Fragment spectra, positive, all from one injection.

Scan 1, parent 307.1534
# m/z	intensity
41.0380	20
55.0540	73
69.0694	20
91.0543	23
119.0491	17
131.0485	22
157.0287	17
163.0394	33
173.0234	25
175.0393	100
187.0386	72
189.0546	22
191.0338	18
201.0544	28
C17H23O5+; most likely C17H22O5 as [M+H]+. No structure assigned. Estimated probability 0.93. Eluted at 366 s.
Assigned peaks: 191.0338 = C10H7O4+ | 189.0546 = C11H9O3+ | 175.0393 = C10H7O3+ | 163.0394 = C9H7O3+ | 131.0485 = C9H7O+ | 119.0491 = C8H7O+ | 91.0543 = C7H7+ | 69.0694 = C5H9+ | 55.0540 = C4H7+ | 41.0380 = C3H5+
Structure candidates for C17H22O5 [M+H]+, most likely first: CCCCCCCC1CC2=CC(=O)C(C(=O)O)=C(O)C2=CO1, p=0.15 | not listed, p=0.85

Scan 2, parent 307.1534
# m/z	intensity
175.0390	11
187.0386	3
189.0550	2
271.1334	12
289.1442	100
C17H23O5+; most likely C17H22O5 as [M+H]+. No structure assigned. Estimated probability 0.96. Eluted at 361 s.
Assigned peaks: 289.1442 = C17H21O4+ (H2O lost) | 271.1334 = C17H19O3+ (2 H2O lost) | 175.0390 = C10H7O3+

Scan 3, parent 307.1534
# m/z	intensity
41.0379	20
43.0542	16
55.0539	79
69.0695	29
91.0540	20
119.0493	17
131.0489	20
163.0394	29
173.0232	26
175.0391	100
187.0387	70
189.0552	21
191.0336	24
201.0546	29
C17H23O5+; most likely C17H22O5 as [M+H]+. No structure assigned. Estimated probability 0.93. Eluted at 361 s.
Assigned peaks: 191.0336 = C10H7O4+ | 189.0552 = C11H9O3+ | 175.0391 = C10H7O3+ | 163.0394 = C9H7O3+ | 131.0489 = C9H7O+ | 119.0493 = C8H7O+ | 91.0540 = C7H7+ | 69.0695 = C5H9+ | 55.0539 = C4H7+ | 43.0542 = C3H7+ | 41.0379 = C3H5+
Structure candidates for C17H22O5 [M+H]+, most likely first: CCCCCCCC1CC2=CC(=O)C(C(=O)O)=C(O)C2=CO1, p=0.15 | not listed, p=0.85

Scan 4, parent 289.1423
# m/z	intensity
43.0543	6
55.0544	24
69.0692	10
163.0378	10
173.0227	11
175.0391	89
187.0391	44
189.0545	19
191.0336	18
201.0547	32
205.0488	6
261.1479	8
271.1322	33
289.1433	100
Ion formula C17H21O4+; adduct and structure open. Estimated probability 0.99. May be an in-source fragment of scan 2. Eluted at 362 s.
Assigned peaks: 289.1433 = C17H21O4+ (precursor) | 271.1322 = C17H19O3+ (H2O lost) | 261.1479 = C16H21O3+ (CO lost) | 205.0488 = C11H9O4+ (C6H12 lost) | 201.0547 = C12H9O3+ (C5H12O lost) | 191.0336 = C10H7O4+ (C7H14 lost) | 189.0545 = C11H9O3+ | 187.0391 = C11H7O3+ | 175.0391 = C10H7O3+ | 163.0378 = C9H7O3+ | 69.0692 = C5H9+ | 55.0544 = C4H7+ | 43.0543 = C3H7+

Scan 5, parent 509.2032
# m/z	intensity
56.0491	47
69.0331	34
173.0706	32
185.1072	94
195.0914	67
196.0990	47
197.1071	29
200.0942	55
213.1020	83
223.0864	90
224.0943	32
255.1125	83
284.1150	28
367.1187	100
Ion formula C26H29N4O7+; adduct and structure open. Estimated probability 0.92. Eluted at 368 s.
Assigned peaks: 367.1187 = C21H19O6+ | 284.1150 = C16H16N2O3+• | 255.1125 = C15H15N2O2+ | 224.0943 = C14H12N2O+• | 223.0864 = C14H11N2O+ | 213.1020 = C13H13N2O+ | 200.0942 = C12H12N2O+• | 197.1071 = C13H13N2+ | 196.0990 = C13H12N2+• | 195.0914 = C13H11N2+ | 185.1072 = C12H13N2+ | 173.0706 = C10H9N2O+ | 69.0331 = C4H5O+ | 56.0491 = C3H6N+

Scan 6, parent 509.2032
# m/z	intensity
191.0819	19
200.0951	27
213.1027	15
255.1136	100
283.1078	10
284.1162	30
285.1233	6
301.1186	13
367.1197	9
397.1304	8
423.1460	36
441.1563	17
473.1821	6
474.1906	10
C26H29N4O7+; most likely C26H28N4O7 as [M+H]+. No structure assigned. Likely class: Carboxylic acids and derivatives. Estimated probability 0.94. Eluted at 365 s.
Assigned peaks: 473.1821 = C26H25N4O5+ (2 H2O lost) | 441.1563 = C25H21N4O4+ (CH8O3 lost) | 423.1460 = C25H19N4O3+ (CH10O4 lost) | 301.1186 = C16H17N2O4+ | 285.1233 = C16H17N2O3+ | 284.1162 = C16H16N2O3+• | 283.1078 = C16H15N2O3+ | 255.1136 = C15H15N2O2+ | 213.1027 = C13H13N2O+ | 200.0951 = C12H12N2O+• | 191.0819 = C10H11N2O2+
Structure candidates for C26H28N4O7 [M+H]+, most likely first: COC(=O)C(CC1(O)c2ccccc2N2C(=O)C(C)(C)N(O)C21)n1c(C(C)O)nc2ccccc2c1=O (in silico), p=0.22 | not listed, p=0.78

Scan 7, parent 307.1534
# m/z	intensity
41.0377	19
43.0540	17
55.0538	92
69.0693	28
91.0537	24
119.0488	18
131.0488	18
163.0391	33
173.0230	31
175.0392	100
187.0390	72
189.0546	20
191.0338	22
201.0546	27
C17H23O5+; most likely C17H22O5 as [M+H]+. No structure assigned. Estimated probability 0.93. Eluted at 363 s.
Assigned peaks: 191.0338 = C10H7O4+ | 189.0546 = C11H9O3+ | 175.0392 = C10H7O3+ | 163.0391 = C9H7O3+ | 131.0488 = C9H7O+ | 119.0488 = C8H7O+ | 91.0537 = C7H7+ | 69.0693 = C5H9+ | 55.0538 = C4H7+ | 43.0540 = C3H7+ | 41.0377 = C3H5+
Structure candidates for C17H22O5 [M+H]+, most likely first: CCCCCCCC1CC2=CC(=O)C(C(=O)O)=C(O)C2=CO1, p=0.15 | not listed, p=0.85

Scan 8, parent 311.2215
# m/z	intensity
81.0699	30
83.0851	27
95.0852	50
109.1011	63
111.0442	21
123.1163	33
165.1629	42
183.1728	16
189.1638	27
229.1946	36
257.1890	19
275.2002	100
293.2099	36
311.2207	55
Ion formula C18H31O4+; adduct and structure open. Estimated probability 1.00. Eluted at 362 s.
Assigned peaks: 311.2207 = C18H31O4+ (precursor) | 293.2099 = C18H29O3+ (H2O lost) | 275.2002 = C18H27O2+ (2 H2O lost) | 257.1890 = C18H25O+ (3 H2O lost) | 229.1946 = C17H25+ (CH6O4 lost) | 189.1638 = C14H21+ | 165.1629 = C12H21+ | 123.1163 = C9H15+ | 111.0442 = C6H7O2+ | 109.1011 = C8H13+ | 95.0852 = C7H11+ | 83.0851 = C6H11+ | 81.0699 = C6H9+
Structure candidates for C18H32O5 [M+H-H2O]+, most likely first: CCCCCC1CCCCCC(O)CC(O)C(O)C=CC(=O)O1, p=0.41 | CCCCCCCC(O)CC(O)CC(O)CC1CC=CC(=O)O1, p=0.09 | not listed, p=0.50

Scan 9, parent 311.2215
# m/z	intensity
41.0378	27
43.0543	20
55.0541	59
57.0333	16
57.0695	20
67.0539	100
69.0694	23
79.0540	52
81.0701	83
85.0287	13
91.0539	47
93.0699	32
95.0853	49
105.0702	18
Ion formula C18H31O4+; adduct and structure open. Estimated probability 1.00. Eluted at 362 s.
Assigned peaks: 105.0702 = C8H9+ | 95.0853 = C7H11+ | 93.0699 = C7H9+ | 91.0539 = C7H7+ | 85.0287 = C4H5O2+ | 81.0701 = C6H9+ | 79.0540 = C6H7+ | 69.0694 = C5H9+ | 67.0539 = C5H7+ | 57.0695 = C4H9+ | 57.0333 = C3H5O+ | 55.0541 = C4H7+ | 43.0543 = C3H7+ | 41.0378 = C3H5+
Structure candidates for C18H30O4 [M+H]+, most likely first: Sterebin A, CC(=O)C=CC1C(C)(O)C(O)C(O)C2C(C)(C)CCCC21C, p=0.24 | not listed, p=0.76

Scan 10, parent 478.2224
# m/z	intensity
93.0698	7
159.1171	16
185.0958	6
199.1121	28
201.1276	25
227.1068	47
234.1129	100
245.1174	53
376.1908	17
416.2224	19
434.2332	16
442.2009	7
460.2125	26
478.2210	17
Ion formula C28H32NO6+; adduct and structure open. Estimated probability 0.91. Eluted at 369 s.
Assigned peaks: 478.2210 = C28H32NO6+ (precursor) | 460.2125 = C28H30NO5+ (H2O lost) | 442.2009 = C28H28NO4+ (2 H2O lost) | 434.2332 = C27H32NO4+ (CO2 lost) | 416.2224 = C27H30NO3+ (CH2O3 lost) | 376.1908 = C24H26NO3+ | 245.1174 = C15H17O3+ | 234.1129 = C13H16NO3+ | 227.1068 = C15H15O2+ | 201.1276 = C14H17O+ | 199.1121 = C14H15O+ | 185.0958 = C13H13O+ | 159.1171 = C12H15+ | 93.0698 = C7H9+

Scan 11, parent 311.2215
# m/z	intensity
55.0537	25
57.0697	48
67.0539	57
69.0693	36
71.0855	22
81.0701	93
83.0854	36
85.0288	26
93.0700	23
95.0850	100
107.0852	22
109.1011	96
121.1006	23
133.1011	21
Ion formula C18H31O4+; adduct and structure open. Estimated probability 1.00. Eluted at 362 s.
Assigned peaks: 133.1011 = C10H13+ | 121.1006 = C9H13+ | 109.1011 = C8H13+ | 107.0852 = C8H11+ | 95.0850 = C7H11+ | 93.0700 = C7H9+ | 85.0288 = C4H5O2+ | 83.0854 = C6H11+ | 81.0701 = C6H9+ | 71.0855 = C5H11+ | 69.0693 = C5H9+ | 67.0539 = C5H7+ | 57.0697 = C4H9+ | 55.0537 = C4H7+

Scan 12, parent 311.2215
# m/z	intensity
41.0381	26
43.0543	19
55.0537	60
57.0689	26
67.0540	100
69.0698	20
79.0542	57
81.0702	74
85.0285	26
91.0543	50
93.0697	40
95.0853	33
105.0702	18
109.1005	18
Ion formula C18H31O4+; adduct and structure open. Estimated probability 1.00. Eluted at 367 s.
Assigned peaks: 109.1005 = C8H13+ | 105.0702 = C8H9+ | 95.0853 = C7H11+ | 93.0697 = C7H9+ | 91.0543 = C7H7+ | 85.0285 = C4H5O2+ | 81.0702 = C6H9+ | 79.0542 = C6H7+ | 69.0698 = C5H9+ | 67.0540 = C5H7+ | 57.0689 = C4H9+ | 55.0537 = C4H7+ | 43.0543 = C3H7+ | 41.0381 = C3H5+
Structure candidates for C18H30O4 [M+H]+, most likely first: Sterebin A, CC(=O)C=CC1C(C)(O)C(O)C(O)C2C(C)(C)CCCC21C, p=0.24 | not listed, p=0.76

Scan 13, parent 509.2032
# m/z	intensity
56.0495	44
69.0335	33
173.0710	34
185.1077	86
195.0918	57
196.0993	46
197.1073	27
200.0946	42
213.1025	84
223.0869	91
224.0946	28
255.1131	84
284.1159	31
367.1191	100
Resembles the [M+H]+ spectrum of methyl 3-(3,4-dihydroxy-2,2-dimethyl-1-oxo-3aH-imidazo[1,2-a]indol-4-yl)-2-(4-oxoquinazolin-3-yl)propanoate (COC(=O)C(CC1(O)c2ccccc2N2C(=O)C(C)(C)N(O)C21)n1cnc2ccccc2c1=O, m/z 465.1769); the precursor differs by +C2H4O. Likely C26H28N4O7, observed as [M+H]+. The link is tentative. Eluted at 364 s.
Assigned peaks: 367.1191 = C24H17NO3+• | 255.1131 = C15H15N2O2+ | 224.0946 = C14H12N2O+• | 223.0869 = C14H11N2O+ | 213.1025 = C13H13N2O+ | 197.1073 = C13H13N2+ | 196.0993 = C13H12N2+• | 195.0918 = C13H11N2+ | 185.1077 = C12H13N2+ | 173.0710 = C10H9N2O+ | 69.0335 = C4H5O+ | 56.0495 = C3H6N+

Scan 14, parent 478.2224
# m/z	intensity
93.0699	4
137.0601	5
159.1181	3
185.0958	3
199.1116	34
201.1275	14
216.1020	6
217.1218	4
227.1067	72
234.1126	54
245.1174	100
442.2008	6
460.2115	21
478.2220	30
Ion formula C28H32NO6+; adduct and structure open. Estimated probability 0.91. Eluted at 365 s.
Assigned peaks: 478.2220 = C28H32NO6+ (precursor) | 460.2115 = C28H30NO5+ (H2O lost) | 442.2008 = C28H28NO4+ (2 H2O lost) | 245.1174 = C15H17O3+ | 234.1126 = C13H16NO3+ | 227.1067 = C15H15O2+ | 216.1020 = C13H14NO2+ | 201.1275 = C14H17O+ | 199.1116 = C14H15O+ | 137.0601 = C8H9O2+ | 93.0699 = C7H9+

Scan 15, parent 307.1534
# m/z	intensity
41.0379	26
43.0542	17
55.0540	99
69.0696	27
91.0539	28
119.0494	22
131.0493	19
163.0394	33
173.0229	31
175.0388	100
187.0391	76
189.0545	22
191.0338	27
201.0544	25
C17H23O5+; most likely C17H22O5 as [M+H]+. No structure assigned. Estimated probability 0.93. Eluted at 364 s.
Assigned peaks: 191.0338 = C10H7O4+ | 189.0545 = C11H9O3+ | 175.0388 = C10H7O3+ | 163.0394 = C9H7O3+ | 131.0493 = C9H7O+ | 119.0494 = C8H7O+ | 91.0539 = C7H7+ | 69.0696 = C5H9+ | 55.0540 = C4H7+ | 43.0542 = C3H7+ | 41.0379 = C3H5+
Structure candidates for C17H22O5 [M+H]+, most likely first: CCCCCCCC1CC2=CC(=O)C(C(=O)O)=C(O)C2=CO1, p=0.15 | not listed, p=0.85

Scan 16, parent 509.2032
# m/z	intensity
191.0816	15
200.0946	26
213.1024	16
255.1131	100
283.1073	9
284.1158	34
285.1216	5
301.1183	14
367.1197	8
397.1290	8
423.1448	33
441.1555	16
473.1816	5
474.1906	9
C26H29N4O7+; most likely C26H28N4O7 as [M+H]+. No structure assigned. Likely class: Carboxylic acids and derivatives. Estimated probability 0.94. Eluted at 369 s.
Assigned peaks: 473.1816 = C26H25N4O5+ (2 H2O lost) | 441.1555 = C25H21N4O4+ (CH8O3 lost) | 301.1183 = C16H17N2O4+ | 284.1158 = C16H16N2O3+• | 283.1073 = C16H15N2O3+ | 255.1131 = C15H15N2O2+ | 213.1024 = C13H13N2O+ | 200.0946 = C12H12N2O+• | 191.0816 = C10H11N2O2+
Structure candidates for C26H28N4O7 [M+H]+, most likely first: COC(=O)C(CC1(O)c2ccccc2N2C(=O)C(C)(C)N(O)C21)n1c(C(C)O)nc2ccccc2c1=O (in silico), p=0.22 | not listed, p=0.78

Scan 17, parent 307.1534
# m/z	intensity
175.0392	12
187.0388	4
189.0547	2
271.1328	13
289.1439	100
C17H23O5+; most likely C17H22O5 as [M+H]+. No structure assigned. Estimated probability 0.96. Eluted at 364 s.
Assigned peaks: 289.1439 = C17H21O4+ (H2O lost) | 271.1328 = C17H19O3+ (2 H2O lost) | 175.0392 = C10H7O3+

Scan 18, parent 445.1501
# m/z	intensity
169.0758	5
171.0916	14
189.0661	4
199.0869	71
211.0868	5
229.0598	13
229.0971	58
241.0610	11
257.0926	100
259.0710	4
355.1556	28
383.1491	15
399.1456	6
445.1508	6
Ion formula C24H21N4O5+; adduct and structure open. Estimated probability 0.98. Eluted at 366 s.
Assigned peaks: 445.1508 = C24H21N4O5+ (precursor) | 399.1456 = C23H19N4O3+ (CH2O2 lost) | 383.1491 = C23H19N4O2+ (CH2O3 lost) | 355.1556 = C22H19N4O+ (C2H2O4 lost) | 259.0710 = C13H11N2O4+ | 257.0926 = C14H13N2O3+ | 241.0610 = C13H9N2O3+ | 229.0971 = C13H13N2O2+ | 229.0598 = C12H9N2O3+ | 211.0868 = C13H11N2O+ | 199.0869 = C12H11N2O+ | 189.0661 = C10H9N2O2+ | 171.0916 = C11H11N2+ | 169.0758 = C11H9N2+

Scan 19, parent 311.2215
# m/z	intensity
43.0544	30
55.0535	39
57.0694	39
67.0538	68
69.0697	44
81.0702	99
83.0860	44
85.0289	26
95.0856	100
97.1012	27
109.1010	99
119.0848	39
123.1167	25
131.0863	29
Ion formula C18H31O4+; adduct and structure open. Estimated probability 1.00. Eluted at 367 s.
Assigned peaks: 131.0863 = C10H11+ | 123.1167 = C9H15+ | 119.0848 = C9H11+ | 109.1010 = C8H13+ | 97.1012 = C7H13+ | 95.0856 = C7H11+ | 85.0289 = C4H5O2+ | 83.0860 = C6H11+ | 81.0702 = C6H9+ | 69.0697 = C5H9+ | 67.0538 = C5H7+ | 57.0694 = C4H9+ | 55.0535 = C4H7+ | 43.0544 = C3H7+

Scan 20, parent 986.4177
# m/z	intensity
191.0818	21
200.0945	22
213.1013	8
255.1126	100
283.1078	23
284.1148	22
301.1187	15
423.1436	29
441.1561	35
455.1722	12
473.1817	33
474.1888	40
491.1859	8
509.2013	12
No annotation. Eluted at 367 s.

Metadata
Organism or sample type: Penicillium atrosanguineum
Acquired on: 6545 Q-TOF LC/MS
Preparation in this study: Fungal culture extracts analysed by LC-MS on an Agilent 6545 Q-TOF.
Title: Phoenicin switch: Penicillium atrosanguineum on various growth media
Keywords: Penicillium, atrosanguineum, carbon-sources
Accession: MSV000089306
